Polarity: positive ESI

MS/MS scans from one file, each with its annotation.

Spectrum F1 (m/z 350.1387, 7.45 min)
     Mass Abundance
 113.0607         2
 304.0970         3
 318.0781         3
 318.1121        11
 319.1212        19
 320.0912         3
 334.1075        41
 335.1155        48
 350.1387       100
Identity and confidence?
Ion formula C21H20NO4+; adduct and structure open. Likely class: Protoberberine alkaloids and derivatives. Estimated probability 1.00.
Peak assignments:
- 113.0607 C6H9O2+
- 304.0970 C19H14NO3+ (C2H6O lost)
- 319.1212 C20H17NO3+•
- 334.1075 C20H16NO4+ (CH4 lost)
- 335.1155 C20H17NO4+•
- 350.1387 C21H20NO4+ precursor

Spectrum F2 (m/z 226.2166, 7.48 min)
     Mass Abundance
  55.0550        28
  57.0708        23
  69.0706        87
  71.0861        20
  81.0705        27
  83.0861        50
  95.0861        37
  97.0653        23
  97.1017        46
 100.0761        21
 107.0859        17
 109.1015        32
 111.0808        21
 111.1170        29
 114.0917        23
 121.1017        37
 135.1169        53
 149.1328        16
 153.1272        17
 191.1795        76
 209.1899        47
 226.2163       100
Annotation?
Ion formula C14H28NO+; adduct and structure open. Likely class: Fatty Acyls. Estimated probability 1.00.
Peak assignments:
- 55.0550 C4H7+
- 57.0708 C4H9+
- 69.0706 C5H9+
- 71.0861 C5H11+
- 81.0705 C6H9+
- 83.0861 C6H11+
- 95.0861 C7H11+
- 97.0653 C6H9O+
- 97.1017 C7H13+
- 100.0761 C5H10NO+
- 107.0859 C8H11+
- 109.1015 C8H13+
- 111.0808 C7H11O+
- 111.1170 C8H15+
- 114.0917 C6H12NO+
- 121.1017 C9H13+
- 149.1328 C11H17+ (C3H11NO lost)
- 153.1272 C10H17O+ (C4H11N lost)
- 191.1795 C14H23+ (H2O + NH3 lost)
- 209.1899 C14H25O+ (NH3 lost)
- 226.2163 C14H28NO+ precursor

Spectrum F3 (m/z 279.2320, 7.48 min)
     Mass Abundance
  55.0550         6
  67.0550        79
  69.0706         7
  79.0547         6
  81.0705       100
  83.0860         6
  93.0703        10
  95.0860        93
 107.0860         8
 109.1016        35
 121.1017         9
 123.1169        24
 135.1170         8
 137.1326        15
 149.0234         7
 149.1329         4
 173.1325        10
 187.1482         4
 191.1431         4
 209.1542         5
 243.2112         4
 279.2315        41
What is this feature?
Ion formula C18H31O2+; adduct and structure open. Likely class: Fatty Acyls. Estimated probability 1.00.
Peak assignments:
- 55.0550 C4H7+
- 67.0550 C5H7+
- 69.0706 C5H9+
- 79.0547 C6H7+
- 81.0705 C6H9+
- 83.0860 C6H11+
- 93.0703 C7H9+
- 95.0860 C7H11+
- 107.0860 C8H11+
- 109.1016 C8H13+
- 121.1017 C9H13+
- 123.1169 C9H15+
- 135.1170 C10H15+
- 137.1326 C10H17+
- 149.1329 C11H17+
- 191.1431 C13H19O+ (C5H12O lost)
- 209.1542 C13H21O2+ (C5H10 lost)
- 243.2112 C18H27+ (2 H2O lost)
- 279.2315 C18H31O2+ precursor

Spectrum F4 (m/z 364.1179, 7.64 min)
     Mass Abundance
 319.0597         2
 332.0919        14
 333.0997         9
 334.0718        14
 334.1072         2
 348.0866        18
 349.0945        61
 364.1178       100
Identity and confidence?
Ion formula C21H18NO5+; adduct and structure open. Likely class: Benzophenanthridine alkaloids. Estimated probability 0.98.
Peak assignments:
- 332.0919 C20H14NO4+ (CH4O lost)
- 333.0997 C20H15NO4+•
- 334.0718 C19H12NO5+ (C2H6 lost)
- 334.1072 C20H16NO4+ (CH2O lost)
- 348.0866 C20H14NO5+ (CH4 lost)
- 349.0945 C20H15NO5+•
- 364.1178 C21H18NO5+ precursor

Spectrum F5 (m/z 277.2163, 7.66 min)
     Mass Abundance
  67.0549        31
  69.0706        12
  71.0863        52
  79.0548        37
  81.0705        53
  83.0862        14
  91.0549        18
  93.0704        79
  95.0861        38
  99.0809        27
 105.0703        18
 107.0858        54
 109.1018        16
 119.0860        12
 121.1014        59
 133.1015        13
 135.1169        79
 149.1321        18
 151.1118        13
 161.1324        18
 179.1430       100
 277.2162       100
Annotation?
Ion formula C18H29O2+; adduct and structure open. Estimated probability 1.00.
Peak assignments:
- 67.0549 C5H7+
- 69.0706 C5H9+
- 71.0863 C5H11+
- 79.0548 C6H7+
- 81.0705 C6H9+
- 83.0862 C6H11+
- 91.0549 C7H7+
- 93.0704 C7H9+
- 95.0861 C7H11+
- 99.0809 C6H11O+
- 105.0703 C8H9+
- 107.0858 C8H11+
- 109.1018 C8H13+
- 119.0860 C9H11+
- 121.1014 C9H13+
- 133.1015 C10H13+
- 135.1169 C10H15+
- 149.1321 C11H17+
- 151.1118 C10H15O+
- 161.1324 C12H17+
- 179.1430 C12H19O+ (C6H10O lost)
- 277.2162 C18H29O2+ precursor

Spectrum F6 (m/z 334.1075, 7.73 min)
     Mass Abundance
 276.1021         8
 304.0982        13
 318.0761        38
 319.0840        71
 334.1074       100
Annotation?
Ion formula C20H16NO4+; adduct and structure open. Estimated probability 0.99.
Peak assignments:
- 276.1021 C18H14NO2+ (C2H2O2 lost)
- 304.0982 C19H14NO3+ (CH2O lost)
- 318.0761 C19H12NO4+ (CH4 lost)
- 319.0840 C19H13NO4+•
- 334.1074 C20H16NO4+ precursor

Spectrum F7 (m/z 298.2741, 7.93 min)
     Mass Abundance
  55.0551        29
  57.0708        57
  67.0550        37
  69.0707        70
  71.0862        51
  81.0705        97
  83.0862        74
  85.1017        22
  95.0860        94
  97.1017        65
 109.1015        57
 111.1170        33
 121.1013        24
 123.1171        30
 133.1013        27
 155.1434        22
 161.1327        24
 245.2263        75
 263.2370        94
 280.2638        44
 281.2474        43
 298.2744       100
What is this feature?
Ion formula C18H36NO2+; adduct and structure open. Estimated probability 1.00.
Peak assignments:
- 55.0551 C4H7+
- 57.0708 C4H9+
- 67.0550 C5H7+
- 69.0707 C5H9+
- 71.0862 C5H11+
- 81.0705 C6H9+
- 83.0862 C6H11+
- 85.1017 C6H13+
- 95.0860 C7H11+
- 97.1017 C7H13+
- 109.1015 C8H13+
- 111.1170 C8H15+
- 121.1013 C9H13+
- 123.1171 C9H15+
- 133.1013 C10H13+
- 155.1434 C10H19O+
- 161.1327 C12H17+
- 245.2263 C18H29+ (2 H2O + NH3 lost)
- 263.2370 C18H31O+ (H2O + NH3 lost)
- 280.2638 C18H34NO+ (H2O lost)
- 281.2474 C18H33O2+ (NH3 lost)
- 298.2744 C18H36NO2+ precursor

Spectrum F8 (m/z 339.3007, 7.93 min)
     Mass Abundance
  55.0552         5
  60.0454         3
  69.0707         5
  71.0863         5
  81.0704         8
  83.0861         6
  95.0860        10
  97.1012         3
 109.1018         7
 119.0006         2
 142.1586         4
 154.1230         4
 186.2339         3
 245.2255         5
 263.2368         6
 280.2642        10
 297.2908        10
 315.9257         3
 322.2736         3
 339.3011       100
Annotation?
Ion formula C20H39N2O2+; adduct and structure open. Estimated probability 0.98.
Peak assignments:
- 55.0552 C4H7+
- 60.0454 C2H6NO+
- 69.0707 C5H9+
- 71.0863 C5H11+
- 81.0704 C6H9+
- 83.0861 C6H11+
- 95.0860 C7H11+
- 97.1012 C7H13+
- 109.1018 C8H13+
- 142.1586 C9H20N+
- 154.1230 C9H16NO+
- 263.2368 C18H31O+ (C2H8N2O lost)
- 280.2642 C18H34NO+ (C2H5NO lost)
- 297.2908 C18H37N2O+ (C2H2O lost)
- 339.3011 C20H39N2O2+ precursor

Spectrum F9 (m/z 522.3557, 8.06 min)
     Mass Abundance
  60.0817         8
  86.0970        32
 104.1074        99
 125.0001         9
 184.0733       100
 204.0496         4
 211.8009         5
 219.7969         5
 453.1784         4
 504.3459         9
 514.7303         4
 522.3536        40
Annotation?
Lipid: LPC 18:1 (C26H52NO7P, [M+H]+).
Peak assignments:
- 60.0817 C3H10N+
- 86.0970 C5H12N+
- 104.1074 C5H14NO+
- 125.0001 C2H6O4P+
- 184.0733 C5H15NO4P+
- 504.3459 C26H51NO6P+ (H2O lost)
- 522.3536 C26H53NO7P+ precursor

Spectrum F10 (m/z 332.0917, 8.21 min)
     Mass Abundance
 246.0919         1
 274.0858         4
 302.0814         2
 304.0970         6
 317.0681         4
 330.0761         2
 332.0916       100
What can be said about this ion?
Ion formula C20H14NO4+; adduct and structure open. Estimated probability 0.97.
Peak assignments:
- 246.0919 C17H12NO+ (C3H2O3 lost)
- 302.0814 C19H12NO3+ (CH2O lost)
- 304.0970 C19H14NO3+ (CO lost)
- 317.0681 C19H11NO4+•
- 332.0916 C20H14NO4+ precursor

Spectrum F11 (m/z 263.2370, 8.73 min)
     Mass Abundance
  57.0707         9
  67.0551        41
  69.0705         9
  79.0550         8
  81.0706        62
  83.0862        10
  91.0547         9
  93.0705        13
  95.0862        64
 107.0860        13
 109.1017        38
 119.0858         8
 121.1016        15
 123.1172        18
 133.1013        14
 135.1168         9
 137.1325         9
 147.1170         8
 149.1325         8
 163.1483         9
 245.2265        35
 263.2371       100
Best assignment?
Ion formula C18H31O+; adduct and structure open. Likely class: Fatty Acyls. Estimated probability 1.00.
Peak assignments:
- 57.0707 C4H9+
- 67.0551 C5H7+
- 69.0705 C5H9+
- 79.0550 C6H7+
- 81.0706 C6H9+
- 83.0862 C6H11+
- 91.0547 C7H7+
- 93.0705 C7H9+
- 95.0862 C7H11+
- 107.0860 C8H11+
- 109.1017 C8H13+
- 119.0858 C9H11+
- 121.1016 C9H13+
- 123.1172 C9H15+
- 133.1013 C10H13+
- 135.1168 C10H15+
- 137.1325 C10H17+
- 147.1170 C11H15+
- 149.1325 C11H17+
- 163.1483 C12H19+
- 245.2265 C18H29+ (H2O lost)
- 263.2371 C18H31O+ precursor

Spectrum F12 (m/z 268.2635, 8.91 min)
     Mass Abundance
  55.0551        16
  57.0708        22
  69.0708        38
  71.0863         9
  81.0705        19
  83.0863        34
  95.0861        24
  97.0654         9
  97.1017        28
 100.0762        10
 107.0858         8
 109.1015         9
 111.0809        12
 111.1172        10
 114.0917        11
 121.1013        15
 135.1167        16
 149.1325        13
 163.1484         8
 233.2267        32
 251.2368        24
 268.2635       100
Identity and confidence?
Ion formula C17H34NO+; adduct and structure open. Likely class: Fatty Acyls. Estimated probability 1.00.
Peak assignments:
- 55.0551 C4H7+
- 57.0708 C4H9+
- 69.0708 C5H9+
- 71.0863 C5H11+
- 81.0705 C6H9+
- 83.0863 C6H11+
- 95.0861 C7H11+
- 97.0654 C6H9O+
- 97.1017 C7H13+
- 100.0762 C5H10NO+
- 107.0858 C8H11+
- 109.1015 C8H13+
- 111.0809 C7H11O+
- 111.1172 C8H15+
- 114.0917 C6H12NO+
- 121.1013 C9H13+
- 135.1167 C10H15+
- 233.2267 C17H29+ (H2O + NH3 lost)
- 251.2368 C17H31O+ (NH3 lost)
- 268.2635 C17H34NO+ precursor

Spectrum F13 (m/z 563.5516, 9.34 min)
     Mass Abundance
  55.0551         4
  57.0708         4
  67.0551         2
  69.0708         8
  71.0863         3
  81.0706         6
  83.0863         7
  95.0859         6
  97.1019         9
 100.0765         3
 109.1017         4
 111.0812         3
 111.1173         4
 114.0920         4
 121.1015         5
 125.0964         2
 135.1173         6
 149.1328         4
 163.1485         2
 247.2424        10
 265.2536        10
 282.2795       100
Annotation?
Ion formula C36H71N2O2+; adduct and structure open. Likely class: Fatty Acyls. Estimated probability 1.00.
Peak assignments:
- 55.0551 C4H7+
- 69.0708 C5H9+
- 81.0706 C6H9+
- 83.0863 C6H11+
- 95.0859 C7H11+
- 97.1019 C7H13+
- 121.1015 C9H13+
- 135.1173 C10H15+
- 149.1328 C11H17+
- 247.2424 C18H31+
- 265.2536 C18H33O+
- 282.2795 C18H36NO+

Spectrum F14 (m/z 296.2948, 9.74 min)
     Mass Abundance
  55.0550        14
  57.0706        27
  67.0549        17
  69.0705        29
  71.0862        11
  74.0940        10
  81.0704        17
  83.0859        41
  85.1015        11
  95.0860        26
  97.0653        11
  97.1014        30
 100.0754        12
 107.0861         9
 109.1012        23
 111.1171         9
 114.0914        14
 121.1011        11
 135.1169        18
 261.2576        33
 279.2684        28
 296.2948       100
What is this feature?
Ion formula C19H38NO+; adduct and structure open. Likely class: Fatty Acyls. Estimated probability 1.00.
Peak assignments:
- 55.0550 C4H7+
- 57.0706 C4H9+
- 67.0549 C5H7+
- 69.0705 C5H9+
- 71.0862 C5H11+
- 81.0704 C6H9+
- 83.0859 C6H11+
- 85.1015 C6H13+
- 95.0860 C7H11+
- 97.0653 C6H9O+
- 97.1014 C7H13+
- 100.0754 C5H10NO+
- 107.0861 C8H11+
- 109.1012 C8H13+
- 111.1171 C8H15+
- 114.0914 C6H12NO+
- 121.1011 C9H13+
- 135.1169 C10H15+
- 261.2576 C19H33+ (H2O + NH3 lost)
- 279.2684 C19H35O+ (NH3 lost)
- 296.2948 C19H38NO+ precursor

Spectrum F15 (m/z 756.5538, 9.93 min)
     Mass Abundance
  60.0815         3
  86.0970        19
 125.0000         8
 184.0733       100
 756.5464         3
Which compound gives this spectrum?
[M+H]+ of PC 34:3, C42H78NO8P (rule-based lipid annotation). Sum composition; the individual chains are not resolved.
Peak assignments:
- 86.0970 C5H12N+
- 125.0000 C2H6O4P+
- 184.0733 C5H15NO4P+
- 756.5464 C42H79NO8P+ precursor

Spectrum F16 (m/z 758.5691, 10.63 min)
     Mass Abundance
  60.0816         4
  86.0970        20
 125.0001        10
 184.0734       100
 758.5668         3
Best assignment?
phosphatidylcholine; PC 34:2; C42H80NO8P; [M+H]+.
Peak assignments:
- 60.0816 C3H10N+
- 86.0970 C5H12N+
- 125.0001 C2H6O4P+
- 184.0734 C5H15NO4P+
- 758.5668 C42H81NO8P+ precursor

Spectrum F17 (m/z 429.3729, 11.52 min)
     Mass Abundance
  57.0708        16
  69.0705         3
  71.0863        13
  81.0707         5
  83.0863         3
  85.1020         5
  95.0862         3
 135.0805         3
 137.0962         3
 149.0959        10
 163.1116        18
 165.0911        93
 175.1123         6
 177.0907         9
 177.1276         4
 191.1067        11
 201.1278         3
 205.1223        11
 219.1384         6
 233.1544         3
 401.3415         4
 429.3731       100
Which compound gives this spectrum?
Ion formula C29H49O2+; adduct and structure open. Likely class: Prenol lipids. Estimated probability 0.99.
Peak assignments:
- 57.0708 C4H9+
- 71.0863 C5H11+
- 81.0707 C6H9+
- 85.1020 C6H13+
- 149.0959 C10H13O+
- 163.1116 C11H15O+
- 165.0911 C10H13O2+
- 175.1123 C12H15O+
- 177.0907 C11H13O2+
- 177.1276 C12H17O+
- 191.1067 C12H15O2+
- 205.1223 C13H17O2+
- 219.1384 C14H19O2+
- 401.3415 C27H45O2+ (C2H4 lost)
- 429.3731 C29H49O2+ precursor
